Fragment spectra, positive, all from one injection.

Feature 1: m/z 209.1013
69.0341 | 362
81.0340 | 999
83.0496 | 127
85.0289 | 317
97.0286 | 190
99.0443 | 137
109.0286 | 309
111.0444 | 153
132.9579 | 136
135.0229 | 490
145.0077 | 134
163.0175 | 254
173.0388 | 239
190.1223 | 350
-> C8H17O6+; most likely C8H16O6 as [M+H]+. No structure assigned. Class: Organooxygen compounds. (p = 0.99). Elutes at 112 s.
Peak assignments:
  69.0341: C4H5O+
  81.0340: C5H5O+
  83.0496: C5H7O+
  85.0289: C4H5O2+
  97.0286: C5H5O2+
  99.0443: C5H7O2+
  109.0286: C6H5O2+
  111.0444: C6H7O2+

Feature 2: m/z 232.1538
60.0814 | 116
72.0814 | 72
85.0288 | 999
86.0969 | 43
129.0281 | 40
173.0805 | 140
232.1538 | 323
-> acylcarnitine; CAR 4:0; C11H21NO4; [M+H]+. Elutes at 117 s.
Peak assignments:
  60.0814: C3H10N+
  72.0814: C4H10N+
  85.0288: C4H5O2+
  86.0969: C5H12N+
  173.0805: C8H13O4+
  232.1538: C11H22NO4+ precursor

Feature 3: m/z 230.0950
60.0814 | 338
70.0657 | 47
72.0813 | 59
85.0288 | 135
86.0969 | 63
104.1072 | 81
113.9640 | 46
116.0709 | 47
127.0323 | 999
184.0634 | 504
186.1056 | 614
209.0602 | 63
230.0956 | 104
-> Composition C9H16N3O2S+; not identified further. Class: Carboxylic acids and derivatives. (p = 1.00). Elutes at 120 s.
Peak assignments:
  60.0814: C3H10N+
  70.0657: C4H8N+
  72.0813: C4H10N+
  85.0288: C4H5O2+
  86.0969: C5H12N+
  104.1072: C5H14NO+
  113.9640: C3NO2S+
  116.0709: C5H10NO2+
  127.0323: C5H7N2S+
  186.1056: C8H16N3S+
  230.0956: C9H16N3O2S+ precursor

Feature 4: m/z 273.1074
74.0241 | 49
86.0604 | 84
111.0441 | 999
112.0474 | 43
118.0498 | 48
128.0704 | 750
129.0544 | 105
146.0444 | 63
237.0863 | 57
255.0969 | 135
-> C11H17N2O6+; most likely C11H16N2O6 as [M+H]+. No structure assigned. Class: Carboxylic acids and derivatives. (p = 0.76). Elutes at 121 s.
Peak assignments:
  74.0241: C2H4NO2+
  86.0604: C4H8NO+
  111.0441: C6H7O2+
  118.0498: C4H8NO3+
  128.0704: C6H10NO2+
  129.0544: C6H9O3+
  146.0444: C5H8NO4+
  237.0863: C11H13N2O4+
  255.0969: C11H15N2O5+

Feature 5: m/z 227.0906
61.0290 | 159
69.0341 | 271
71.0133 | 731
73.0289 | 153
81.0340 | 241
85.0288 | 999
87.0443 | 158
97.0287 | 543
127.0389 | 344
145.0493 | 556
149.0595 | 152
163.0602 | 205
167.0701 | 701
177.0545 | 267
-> C11H15O5+; most likely C11H14O5 as [M+H]+. No structure assigned. (p = 0.77). Elutes at 124 s.
Peak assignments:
  61.0290: C2H5O2+
  69.0341: C4H5O+
  71.0133: C3H3O2+
  73.0289: C3H5O2+
  81.0340: C5H5O+
  85.0288: C4H5O2+
  87.0443: C4H7O2+
  97.0287: C5H5O2+
  127.0389: C6H7O3+
  145.0493: C6H9O4+
  149.0595: C9H9O2+
  163.0602: C6H11O5+
  167.0701: C9H11O3+
  177.0545: C10H9O3+

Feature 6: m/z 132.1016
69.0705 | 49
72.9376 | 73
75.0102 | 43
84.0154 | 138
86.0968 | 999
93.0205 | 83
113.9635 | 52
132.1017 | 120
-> C6H14NO2+; most likely C6H13NO2 as [M+H]+. No structure assigned. Class: Carboxylic acids and derivatives. (p = 0.93). Elutes at 129 s.
Ranked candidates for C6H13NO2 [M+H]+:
  17% Leucine, CC(C)CC(N)C(=O)O
  83% other
Peak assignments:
  69.0705: C5H9+
  86.0968: C5H12N+
  132.1017: C6H14NO2+ precursor

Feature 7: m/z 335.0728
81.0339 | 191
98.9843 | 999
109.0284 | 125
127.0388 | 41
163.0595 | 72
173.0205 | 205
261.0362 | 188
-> C9H20O11P+; most likely C9H19O11P as [M+H]+. No structure assigned. Class: Glycerophospholipids. (p = 1.00). Elutes at 135 s.
Ranked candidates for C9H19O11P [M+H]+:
  39% Glycerylphosphoinositol, O=P(O)(OCC(O)CO)OC1C(O)C(O)C(O)C(O)C1O
  4% O=P(O)(OCC(O)CO)OC1OC(CO)C(O)C(O)C1O
  3% O=P(O)(OC(CO)CO)OC1C(O)C(O)C(O)C(O)C1O (in silico)
  54% other
Peak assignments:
  81.0339: C5H5O+
  98.9843: H4O4P+
  109.0284: C6H5O2+
  127.0388: C6H7O3+
  163.0595: C6H11O5+
  173.0205: C3H10O6P+
  261.0362: C6H14O9P+

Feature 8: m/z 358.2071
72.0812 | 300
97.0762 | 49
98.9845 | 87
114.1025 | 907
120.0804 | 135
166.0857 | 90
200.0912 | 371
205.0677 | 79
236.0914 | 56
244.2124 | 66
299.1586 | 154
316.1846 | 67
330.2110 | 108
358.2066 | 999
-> Level 3: C15H27N5O5 | [M+H]+ | 3-[[(2S)-1-(4-carbamimidamidobutylamino)-4-methyl-1-oxopentan-2-yl]carbamoyl]oxirane-2-carboxylic acid or isomer | CC(C)CC(N=C(O)C1OC1C(=O)O)C(O)=NCCCCNC(=N)N. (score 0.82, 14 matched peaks). Elutes at 136 s.
Peak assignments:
  72.0812: C4H10N+
  97.0762: C5H9N2+
  114.1025: C5H12N3+
  200.0912: C9H14NO4+
  244.2124: C11H26N5O+
  299.1586: C12H21N5O4+•
  358.2066: C15H28N5O5+ precursor

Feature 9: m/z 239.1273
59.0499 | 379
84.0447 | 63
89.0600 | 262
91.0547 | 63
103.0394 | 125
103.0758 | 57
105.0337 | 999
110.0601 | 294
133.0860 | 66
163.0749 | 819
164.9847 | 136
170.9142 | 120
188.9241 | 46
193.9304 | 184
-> C13H19O4+; most likely C13H18O4 as [M+H]+. No structure assigned. (p = 0.94). Elutes at 143 s.
Ranked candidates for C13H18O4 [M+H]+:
  14% 2-[2-(2-methoxyethoxy)ethoxy]-1-phenylethanone, COCCOCCOCC(=O)c1ccccc1
  9% 1-(2-hydroxypropoxy)propan-2-yl benzoate, CC(O)COCC(C)OC(=O)c1ccccc1
  77% other
Peak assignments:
  59.0499: C3H7O+
  89.0600: C4H9O2+
  91.0547: C7H7+
  103.0394: C4H7O3+
  103.0758: C5H11O2+
  105.0337: C7H5O+
  133.0860: C6H13O3+
  163.0749: C10H11O2+

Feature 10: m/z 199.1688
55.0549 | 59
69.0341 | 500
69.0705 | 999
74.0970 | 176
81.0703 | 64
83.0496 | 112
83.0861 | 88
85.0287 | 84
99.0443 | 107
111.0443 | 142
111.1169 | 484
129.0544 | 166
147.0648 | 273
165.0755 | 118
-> Composition C12H23O2+; not identified further. (p = 0.91). Elutes at 147 s.
Peak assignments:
  55.0549: C4H7+
  69.0341: C4H5O+
  69.0705: C5H9+
  81.0703: C6H9+
  83.0496: C5H7O+
  83.0861: C6H11+
  85.0287: C4H5O2+
  99.0443: C5H7O2+
  111.1169: C8H15+

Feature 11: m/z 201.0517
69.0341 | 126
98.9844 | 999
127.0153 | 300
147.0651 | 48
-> C5H14O6P+; most likely C5H13O6P as [M+H]+. No structure assigned. (p = 0.93). Elutes at 148 s.
Ranked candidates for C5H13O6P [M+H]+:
  28% 1,3-dihydroxypropan-2-yl ethyl hydrogen phosphate, CCOP(=O)(O)OC(CO)CO
  21% 2,3-dihydroxypropyl ethyl hydrogen phosphate, CCOP(=O)(O)OCC(O)CO
  51% other
Peak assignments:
  69.0341: C4H5O+
  98.9844: H4O4P+
  127.0153: C2H8O4P+

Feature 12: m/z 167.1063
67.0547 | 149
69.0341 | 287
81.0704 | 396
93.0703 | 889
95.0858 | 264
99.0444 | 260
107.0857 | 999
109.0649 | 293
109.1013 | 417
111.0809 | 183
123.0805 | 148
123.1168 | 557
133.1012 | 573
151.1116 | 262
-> C10H15O2+; most likely C10H14O2 as [M+H]+. No structure assigned. (p = 0.75). Elutes at 157 s.
Ranked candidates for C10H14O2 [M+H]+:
  7% Nepetalactone, CC1=COC(=O)C2C(C)CCC12
  4% Wine lactone, CC1=CC2OC(=O)C(C)C2CC1
  89% other
Peak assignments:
  67.0547: C5H7+
  69.0341: C4H5O+
  81.0704: C6H9+
  93.0703: C7H9+
  95.0858: C7H11+
  99.0444: C5H7O2+
  107.0857: C8H11+
  109.0649: C7H9O+
  109.1013: C8H13+
  111.0809: C7H11O+
  123.0805: C8H11O+
  123.1168: C9H15+

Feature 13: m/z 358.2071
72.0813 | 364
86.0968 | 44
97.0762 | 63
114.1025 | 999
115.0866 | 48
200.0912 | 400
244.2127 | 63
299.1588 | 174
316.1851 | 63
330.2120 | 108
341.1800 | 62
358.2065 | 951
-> C15H27N5O5, seen as [M+H]+. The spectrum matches 3-[[(2S)-1-(4-carbamimidamidobutylamino)-4-methyl-1-oxopentan-2-yl]carbamoyl]oxirane-2-carboxylic acid, CC(C)CC(N=C(O)C1OC1C(=O)O)C(O)=NCCCCNC(=N)N (MSI level 2). Elutes at 168 s.
Peak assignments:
  72.0813: C4H10N+
  86.0968: C5H12N+
  97.0762: C5H9N2+
  114.1025: C5H12N3+ (*CCCCNC(=N)N)
  115.0866: C5H11N2O+
  200.0912: C9H14NO4+ (*C(CC(C)C)N=C(O)C1OC1C(=O)O)
  244.2127: C11H26N5O+
  330.2120: C14H28N5O4+
  358.2065: C15H28N5O5+ precursor

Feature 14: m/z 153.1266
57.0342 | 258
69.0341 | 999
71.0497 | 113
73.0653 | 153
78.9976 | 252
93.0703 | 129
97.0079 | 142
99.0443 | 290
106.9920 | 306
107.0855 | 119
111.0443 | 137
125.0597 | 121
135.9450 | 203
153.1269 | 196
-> Composition C10H17O+; not identified further. (p = 1.00). Elutes at 168 s.
Peak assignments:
  57.0342: C3H5O+
  69.0341: C4H5O+
  71.0497: C4H7O+
  73.0653: C4H9O+
  93.0703: C7H9+
  107.0855: C8H11+
  153.1269: C10H17O+ precursor

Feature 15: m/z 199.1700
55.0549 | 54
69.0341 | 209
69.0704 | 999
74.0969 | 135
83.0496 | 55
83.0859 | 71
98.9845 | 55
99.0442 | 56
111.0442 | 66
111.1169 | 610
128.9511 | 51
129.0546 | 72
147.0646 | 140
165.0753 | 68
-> Composition C12H23O2+; not identified further. (p = 0.91). Elutes at 172 s.
Peak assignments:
  55.0549: C4H7+
  69.0341: C4H5O+
  69.0704: C5H9+
  83.0496: C5H7O+
  83.0859: C6H11+
  99.0442: C5H7O2+
  111.1169: C8H15+

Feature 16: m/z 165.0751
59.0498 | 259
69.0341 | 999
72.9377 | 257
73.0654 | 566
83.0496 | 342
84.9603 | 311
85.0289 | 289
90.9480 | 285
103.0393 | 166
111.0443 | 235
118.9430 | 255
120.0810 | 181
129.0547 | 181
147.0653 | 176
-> The ion is best explained as C6H13O5+. Elutes at 193 s.
Peak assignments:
  59.0498: C3H7O+
  69.0341: C4H5O+
  73.0654: C4H9O+
  83.0496: C5H7O+
  85.0289: C4H5O2+
  103.0393: C4H7O3+
  111.0443: C6H7O2+
  129.0547: C6H9O3+
  147.0653: C6H11O4+

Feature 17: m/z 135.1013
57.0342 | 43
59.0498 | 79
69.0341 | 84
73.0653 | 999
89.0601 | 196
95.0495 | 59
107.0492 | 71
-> Composition C6H15O3+; not identified further. Class: Organooxygen compounds. Possibly formed in the source. (p = 1.00). Elutes at 202 s.
Peak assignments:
  57.0342: C3H5O+
  59.0498: C3H7O+
  69.0341: C4H5O+
  73.0653: C4H9O+
  89.0601: C4H9O2+

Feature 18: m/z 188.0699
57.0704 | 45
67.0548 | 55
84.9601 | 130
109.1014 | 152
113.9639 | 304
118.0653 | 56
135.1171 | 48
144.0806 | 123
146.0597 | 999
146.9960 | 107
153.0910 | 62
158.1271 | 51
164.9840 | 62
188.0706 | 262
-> Composition C11H10NO2+; not identified further. (p = 1.00). Elutes at 212 s.
Peak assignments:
  67.0548: C5H7+
  118.0653: C8H8N+
  144.0806: C10H10N+
  146.0597: C9H8NO+
  188.0706: C11H10NO2+ precursor

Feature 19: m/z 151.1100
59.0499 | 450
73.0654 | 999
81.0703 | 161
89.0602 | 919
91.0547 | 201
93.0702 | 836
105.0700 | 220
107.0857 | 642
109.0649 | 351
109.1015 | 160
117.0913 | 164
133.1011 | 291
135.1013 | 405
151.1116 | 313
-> Composition C10H15O+; not identified further. (p = 0.92). Elutes at 232 s.
Peak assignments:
  59.0499: C3H7O+
  73.0654: C4H9O+
  81.0703: C6H9+
  91.0547: C7H7+
  93.0702: C7H9+
  105.0700: C8H9+
  107.0857: C8H11+
  109.0649: C7H9O+
  109.1015: C8H13+
  133.1011: C10H13+
  151.1116: C10H15O+ precursor

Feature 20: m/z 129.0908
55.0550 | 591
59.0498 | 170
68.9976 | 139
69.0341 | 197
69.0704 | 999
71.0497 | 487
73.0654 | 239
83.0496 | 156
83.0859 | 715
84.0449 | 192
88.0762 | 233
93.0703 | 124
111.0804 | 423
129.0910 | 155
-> C7H13O2+; most likely C7H12O2 as [M+H]+. No structure assigned. (p = 0.92). Elutes at 263 s.
Peak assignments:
  55.0550: C4H7+
  59.0498: C3H7O+
  69.0341: C4H5O+
  69.0704: C5H9+
  71.0497: C4H7O+
  73.0654: C4H9O+
  83.0496: C5H7O+
  83.0859: C6H11+
  93.0703: C7H9+
  111.0804: C7H11O+
  129.0910: C7H13O2+ precursor

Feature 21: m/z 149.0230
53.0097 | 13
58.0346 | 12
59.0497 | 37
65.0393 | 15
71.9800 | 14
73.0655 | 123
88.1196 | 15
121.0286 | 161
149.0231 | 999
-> Composition C8H5O3+; not identified further. (p = 1.00). Elutes at 289 s.
Peak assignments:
  65.0393: C5H5+
  121.0286: C7H5O2+
  149.0231: C8H5O3+ precursor

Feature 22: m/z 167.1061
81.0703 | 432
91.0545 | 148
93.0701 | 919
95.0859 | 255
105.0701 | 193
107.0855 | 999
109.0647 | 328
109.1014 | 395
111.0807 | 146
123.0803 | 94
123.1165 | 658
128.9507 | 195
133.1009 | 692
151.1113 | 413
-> C10H15O2+; most likely C10H14O2 as [M+H]+. No structure assigned. (p = 0.76). Elutes at 303 s.
Ranked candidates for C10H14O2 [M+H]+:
  7% Nepetalactone, CC1=COC(=O)C2C(C)CCC12
  4% Wine lactone, CC1=CC2OC(=O)C(C)C2CC1
  89% other
Peak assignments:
  81.0703: C6H9+
  91.0545: C7H7+
  93.0701: C7H9+
  95.0859: C7H11+
  105.0701: C8H9+
  107.0855: C8H11+
  109.0647: C7H9O+
  109.1014: C8H13+
  111.0807: C7H11O+
  123.0803: C8H11O+
  123.1165: C9H15+

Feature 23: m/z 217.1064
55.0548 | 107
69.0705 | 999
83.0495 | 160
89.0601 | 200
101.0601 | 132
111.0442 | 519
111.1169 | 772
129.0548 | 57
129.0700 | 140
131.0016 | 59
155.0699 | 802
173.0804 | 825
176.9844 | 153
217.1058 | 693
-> C10H17O5+; most likely C10H16O5 as [M+H]+. No structure assigned. (p = 0.88). Elutes at 307 s.
Ranked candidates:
  30% Lactone G (AA-DEG), O=C1CCCCC(=O)OCCOCCO1 as [M+H]+
  10% bis(2-hydroxyethyl) hexanedioate, O=C(CCCCC(=O)OCCO)OCCO as [M+H-H2O]+
  3% 6-[2-(2-hydroxyethoxy)ethoxy]-6-oxohexanoic acid, O=C(O)CCCCC(=O)OCCOCCO as [M+H-H2O]+
  57% other
Peak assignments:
  55.0548: C4H7+
  69.0705: C5H9+
  83.0495: C5H7O+
  89.0601: C4H9O2+
  101.0601: C5H9O2+
  111.0442: C6H7O2+
  111.1169: C8H15+
  129.0548: C6H9O3+
  155.0699: C8H11O3+
  173.0804: C8H13O4+
  217.1058: C10H17O5+ precursor

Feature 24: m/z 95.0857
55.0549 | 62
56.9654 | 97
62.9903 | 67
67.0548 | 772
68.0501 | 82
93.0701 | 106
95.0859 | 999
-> Composition C7H11+; not identified further. (p = 0.90). Elutes at 311 s.
Peak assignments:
  55.0549: C4H7+
  67.0548: C5H7+
  95.0859: C7H11+ precursor

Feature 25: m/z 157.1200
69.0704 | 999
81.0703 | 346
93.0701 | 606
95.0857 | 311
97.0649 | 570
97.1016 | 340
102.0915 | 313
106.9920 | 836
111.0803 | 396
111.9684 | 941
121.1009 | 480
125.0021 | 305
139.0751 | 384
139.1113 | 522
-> Composition C9H17O2+; not identified further. (p = 0.92). Elutes at 316 s.
Peak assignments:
  69.0704: C5H9+
  81.0703: C6H9+
  93.0701: C7H9+
  95.0857: C7H11+
  97.0649: C6H9O+
  97.1016: C7H13+
  111.0803: C7H11O+
  121.1009: C9H13+
  139.1113: C9H15O+

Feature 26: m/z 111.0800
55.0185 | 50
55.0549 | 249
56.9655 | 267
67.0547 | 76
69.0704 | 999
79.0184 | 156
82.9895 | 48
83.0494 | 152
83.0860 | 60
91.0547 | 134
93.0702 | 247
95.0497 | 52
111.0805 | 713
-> Composition C7H11O+; not identified further. (p = 0.99). Elutes at 317 s.
Peak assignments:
  55.0185: C3H3O+
  55.0549: C4H7+
  67.0547: C5H7+
  69.0704: C5H9+
  83.0494: C5H7O+
  83.0860: C6H11+
  93.0702: C7H9+
  95.0497: C6H7O+
  111.0805: C7H11O+ precursor

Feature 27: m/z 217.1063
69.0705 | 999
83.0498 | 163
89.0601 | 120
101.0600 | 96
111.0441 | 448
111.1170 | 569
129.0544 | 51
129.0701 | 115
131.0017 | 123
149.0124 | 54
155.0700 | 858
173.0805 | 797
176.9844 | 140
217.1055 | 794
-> C10H17O5+; most likely C10H16O5 as [M+H]+. No structure assigned. (p = 0.88). Elutes at 339 s.
Ranked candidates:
  30% Lactone G (AA-DEG), O=C1CCCCC(=O)OCCOCCO1 as [M+H]+
  10% bis(2-hydroxyethyl) hexanedioate, O=C(CCCCC(=O)OCCO)OCCO as [M+H-H2O]+
  3% 6-[2-(2-hydroxyethoxy)ethoxy]-6-oxohexanoic acid, O=C(O)CCCCC(=O)OCCOCCO as [M+H-H2O]+
  57% other
Peak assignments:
  69.0705: C5H9+
  83.0498: C5H7O+
  89.0601: C4H9O2+
  101.0600: C5H9O2+
  111.0441: C6H7O2+
  111.1170: C8H15+
  129.0544: C6H9O3+
  155.0700: C8H11O3+
  173.0805: C8H13O4+
  217.1055: C10H17O5+ precursor

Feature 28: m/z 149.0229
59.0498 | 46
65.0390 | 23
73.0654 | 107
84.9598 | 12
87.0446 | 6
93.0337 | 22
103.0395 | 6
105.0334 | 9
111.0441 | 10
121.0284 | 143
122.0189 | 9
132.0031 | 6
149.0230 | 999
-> Composition C8H5O3+; not identified further. Possibly formed in the source. (p = 1.00). Elutes at 351 s.
Peak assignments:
  65.0390: C5H5+
  93.0337: C6H5O+
  105.0334: C7H5O+
  121.0284: C7H5O2+
  149.0230: C8H5O3+ precursor

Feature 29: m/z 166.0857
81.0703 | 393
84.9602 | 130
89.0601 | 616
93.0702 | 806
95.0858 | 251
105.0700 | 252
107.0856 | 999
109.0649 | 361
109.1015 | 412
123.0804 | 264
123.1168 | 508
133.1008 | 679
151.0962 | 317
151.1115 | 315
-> Composition C9H12NO2+; not identified further. (p = 0.99). Elutes at 370 s.
Peak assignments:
  81.0703: C6H9+
  93.0702: C7H9+
  95.0858: C7H11+
  105.0700: C8H9+
  107.0856: C8H11+
  109.0649: C7H9O+
  123.0804: C8H11O+

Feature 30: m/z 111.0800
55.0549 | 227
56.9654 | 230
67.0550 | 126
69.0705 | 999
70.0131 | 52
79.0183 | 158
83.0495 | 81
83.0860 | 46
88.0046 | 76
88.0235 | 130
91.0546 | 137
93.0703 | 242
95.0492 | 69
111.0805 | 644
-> Composition C7H11O+; not identified further. (p = 0.99). Elutes at 395 s.
Peak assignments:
  55.0549: C4H7+
  67.0550: C5H7+
  69.0705: C5H9+
  83.0495: C5H7O+
  83.0860: C6H11+
  93.0703: C7H9+
  95.0492: C6H7O+
  111.0805: C7H11O+ precursor

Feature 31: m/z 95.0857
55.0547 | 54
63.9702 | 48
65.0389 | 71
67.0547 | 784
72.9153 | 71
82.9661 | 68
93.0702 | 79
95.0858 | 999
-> Composition C7H11+; not identified further. (p = 1.00). Elutes at 400 s.
Ranked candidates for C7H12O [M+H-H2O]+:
  13% 2E,4Z-Heptadien-1-ol, CCC=CC=CCO
  87% other
Peak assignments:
  55.0547: C4H7+
  65.0389: C5H5+
  67.0547: C5H7+
  95.0858: C7H11+ precursor

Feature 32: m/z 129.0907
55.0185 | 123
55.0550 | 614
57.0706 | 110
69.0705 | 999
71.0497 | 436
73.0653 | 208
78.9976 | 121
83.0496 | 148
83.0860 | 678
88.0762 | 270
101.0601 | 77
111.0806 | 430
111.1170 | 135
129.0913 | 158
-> C7H13O2+; most likely C7H12O2 as [M+H]+. No structure assigned. (p = 0.92). Elutes at 402 s.
Peak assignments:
  55.0185: C3H3O+
  55.0550: C4H7+
  57.0706: C4H9+
  69.0705: C5H9+
  71.0497: C4H7O+
  73.0653: C4H9O+
  83.0496: C5H7O+
  83.0860: C6H11+
  101.0601: C5H9O2+
  111.0806: C7H11O+
  129.0913: C7H13O2+ precursor

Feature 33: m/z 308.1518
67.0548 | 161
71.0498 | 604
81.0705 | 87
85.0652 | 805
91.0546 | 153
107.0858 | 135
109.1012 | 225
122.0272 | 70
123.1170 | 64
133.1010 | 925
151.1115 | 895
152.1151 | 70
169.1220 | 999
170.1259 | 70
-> Composition C13H26NO5S+; not identified further. Class: Carboxylic acids and derivatives. (p = 0.98). Elutes at 441 s.
Peak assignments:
  67.0548: C5H7+
  71.0498: C4H7O+
  81.0705: C6H9+
  85.0652: C5H9O+
  91.0546: C7H7+
  107.0858: C8H11+
  109.1012: C8H13+
  122.0272: C3H8NO2S+
  123.1170: C9H15+
  133.1010: C10H13+
  151.1115: C10H15O+
  169.1220: C10H17O2+

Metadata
Listed for the study as a whole: Bacteria, Fungi
Mass spectrometer: Q Exactive Plus
Setting: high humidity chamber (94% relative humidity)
Material: building material coupon swab
Title: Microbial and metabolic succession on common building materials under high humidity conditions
